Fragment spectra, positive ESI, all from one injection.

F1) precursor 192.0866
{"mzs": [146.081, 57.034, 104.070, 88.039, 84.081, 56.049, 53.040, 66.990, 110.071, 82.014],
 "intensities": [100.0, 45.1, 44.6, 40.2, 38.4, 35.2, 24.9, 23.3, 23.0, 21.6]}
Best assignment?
Ion C7H14NO5+, likely [M+H]+ of C7H13NO5; structure open. Likely class: Carboxylic acids and derivatives. Estimated probability 0.91. Eluted at 855 s. Collision energy 50.
Structure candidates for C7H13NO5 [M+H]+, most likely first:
  CC(NC(C(=O)O)C(C)O)C(=O)O (32%)
  CC(CO)NC(CC(=O)O)C(=O)O (17%)
  other (51%)
Peak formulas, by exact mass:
  m/z 56.049 C3H6N+
  m/z 57.034 C3H5O+
  m/z 84.081 C5H10N+
  m/z 88.039 C3H6NO2+
  m/z 104.070 C4H10NO2+ (loss of C3H4O3)
  m/z 146.081 C6H12NO3+ (loss of CH2O2)

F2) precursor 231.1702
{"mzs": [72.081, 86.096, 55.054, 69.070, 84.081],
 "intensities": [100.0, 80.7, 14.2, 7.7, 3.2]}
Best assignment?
Neutral formula C11H22N2O3 ([M+H]+); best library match ValylIsoleucine, SMILES CCC(C)C(NC(=O)C(N)C(C)C)C(=O)O. A positional isomer or stereoisomer could give the same spectrum. Eluted at 856 s. Collision energy 50.
Peak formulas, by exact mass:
  m/z 55.054 C4H7+
  m/z 72.081 C4H10N+
  m/z 84.081 C5H10N+
  m/z 86.096 C5H12N+

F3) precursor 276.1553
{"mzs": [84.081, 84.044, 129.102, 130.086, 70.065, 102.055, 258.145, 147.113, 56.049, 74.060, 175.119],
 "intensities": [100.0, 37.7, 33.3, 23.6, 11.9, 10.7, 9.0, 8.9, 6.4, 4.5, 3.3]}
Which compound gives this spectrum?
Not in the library, but it fragments like Alpha-Aspartyl-lysine (NCCCCC(NC(=O)C(N)CC(=O)O)C(=O)O) offset by +14.0157 = +CH2. (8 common, 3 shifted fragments) Formula C11H21N3O5, [M+H]+. The formula is firmer than the structure. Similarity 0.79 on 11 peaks. Eluted at 856 s. Collision energy 50.
Peak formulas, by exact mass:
  m/z 84.081 C5H10N+
  m/z 102.055 C4H8NO2+
  m/z 129.102 C6H13N2O+
  m/z 130.086 C6H12NO2+
  m/z 147.113 C6H15N2O2+
  m/z 258.145 C11H20N3O4+ (loss of H2O)

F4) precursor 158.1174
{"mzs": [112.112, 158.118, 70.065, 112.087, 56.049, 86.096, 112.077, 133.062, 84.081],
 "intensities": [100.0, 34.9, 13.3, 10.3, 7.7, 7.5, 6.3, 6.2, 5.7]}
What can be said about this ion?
Ion C8H16NO2+, likely [M+H]+ of C8H15NO2; structure open. Likely class: Carboxylic acids and derivatives. Estimated probability 0.82. Eluted at 855 s. Collision energy 50.
Structure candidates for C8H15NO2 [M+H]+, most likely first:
  2-(ethenylamino)-4-methylpentanoic acid, C=CNC(CC(C)C)C(=O)O (18%)
  2-methyl-4-(2-methylpropyl)-1,3-oxazolidin-5-one, CC(C)CC1NC(C)OC1=O (9%)
  2-(pentylideneamino)propanoic acid, CCCCC=NC(C)C(=O)O (6%)
  C=CNC(C(=O)O)C(C)CC (in silico) (5%)
  other (62%)
Peak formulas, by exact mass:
  m/z 56.049 C3H6N+
  m/z 70.065 C4H8N+ (loss of C4H8O2)
  m/z 84.081 C5H10N+ (loss of C3H6O2)
  m/z 86.096 C5H12N+ (loss of C3H4O2)
  m/z 112.077 C6H10NO+ (loss of C2H6O)
  m/z 112.112 C7H14N+ (loss of CH2O2)
  m/z 158.118 C8H16NO2+ precursor

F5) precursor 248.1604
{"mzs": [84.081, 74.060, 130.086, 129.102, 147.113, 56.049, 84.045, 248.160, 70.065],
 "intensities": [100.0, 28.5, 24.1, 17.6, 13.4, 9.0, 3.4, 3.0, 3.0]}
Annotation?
The ion is C10H22N3O4+. Likely class: Carboxylic acids and derivatives. Estimated probability 1.00. Eluted at 856 s. Collision energy 50.
Peak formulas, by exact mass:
  m/z 56.049 C3H6N+
  m/z 74.060 C3H8NO+
  m/z 84.081 C5H10N+
  m/z 129.102 C6H13N2O+
  m/z 130.086 C6H12NO2+
  m/z 147.113 C6H15N2O2+
  m/z 248.160 C10H22N3O4+ precursor

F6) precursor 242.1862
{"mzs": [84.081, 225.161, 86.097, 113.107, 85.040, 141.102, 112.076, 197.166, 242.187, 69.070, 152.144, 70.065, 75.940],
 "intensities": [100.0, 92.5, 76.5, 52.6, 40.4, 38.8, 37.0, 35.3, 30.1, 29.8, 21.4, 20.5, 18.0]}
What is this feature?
Ion C12H24N3O2+, likely [M+H]+ of C12H23N3O2; structure open. Estimated probability 0.74. Eluted at 856 s. Collision energy 50.
Structure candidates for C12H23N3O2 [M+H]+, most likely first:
  3-(4-aminobutyl)-6-(2-methylpropyl)piperazine-2,5-dione, CC(C)CC1NC(=O)C(CCCCN)NC1=O (34%)
  3-(4-aminobutyl)-6-[(2S)-butan-2-yl]piperazine-2,5-dione, CCC(C)C1NC(=O)C(CCCCN)NC1=O (in silico) (12%)
  other (54%)
Peak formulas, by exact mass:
  m/z 69.070 C5H9+
  m/z 70.065 C4H8N+
  m/z 84.081 C5H10N+
  m/z 85.040 C3H5N2O+
  m/z 86.097 C5H12N+
  m/z 112.076 C6H10NO+
  m/z 113.107 C6H13N2+
  m/z 141.102 C7H13N2O+
  m/z 152.144 C10H18N+ (loss of C2H6N2O2)
  m/z 225.161 C12H21N2O2+ (loss of NH3)
  m/z 242.187 C12H24N3O2+ precursor

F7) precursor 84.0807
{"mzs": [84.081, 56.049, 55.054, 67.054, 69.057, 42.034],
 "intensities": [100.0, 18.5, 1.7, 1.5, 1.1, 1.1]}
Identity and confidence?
The ion is C5H10N+. May be an in-source fragment. Estimated probability 1.00. Eluted at 856 s. Collision energy 50.
Peak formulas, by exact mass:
  m/z 42.034 C2H4N+ (loss of C3H6)
  m/z 55.054 C4H7+ (loss of CH3N)
  m/z 56.049 C3H6N+ (loss of C2H4)
  m/z 67.054 C5H7+ (loss of NH3)
  m/z 84.081 C5H10N+ precursor

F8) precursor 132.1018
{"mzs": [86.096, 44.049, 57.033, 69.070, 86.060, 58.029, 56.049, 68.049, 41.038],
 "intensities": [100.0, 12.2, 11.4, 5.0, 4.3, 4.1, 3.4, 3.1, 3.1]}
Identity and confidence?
Formula C6H13NO2, ion [M+H]+. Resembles Leucine (CC(C)CC(N)C(=O)O) but not peak for peak; possibly an isomer. The spectrum does not separate it from Norleucine (CCCCC(N)C(=O)O). Class: Carboxylic acids and derivatives. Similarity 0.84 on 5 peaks. Eluted at 856 s. Collision energy 50.
Peak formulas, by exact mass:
  m/z 41.038 C3H5+ (loss of C3H9NO2)
  m/z 44.049 C2H6N+ (loss of C4H8O2)
  m/z 69.070 C5H9+ (loss of CH5NO2)
  m/z 86.096 C5H12N+ (loss of CH2O2)

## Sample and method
Acquired on: Thermo Orbitrap Exploris 240
Run type: pooled QC
Run details: material: Bacterial cells
Dataset: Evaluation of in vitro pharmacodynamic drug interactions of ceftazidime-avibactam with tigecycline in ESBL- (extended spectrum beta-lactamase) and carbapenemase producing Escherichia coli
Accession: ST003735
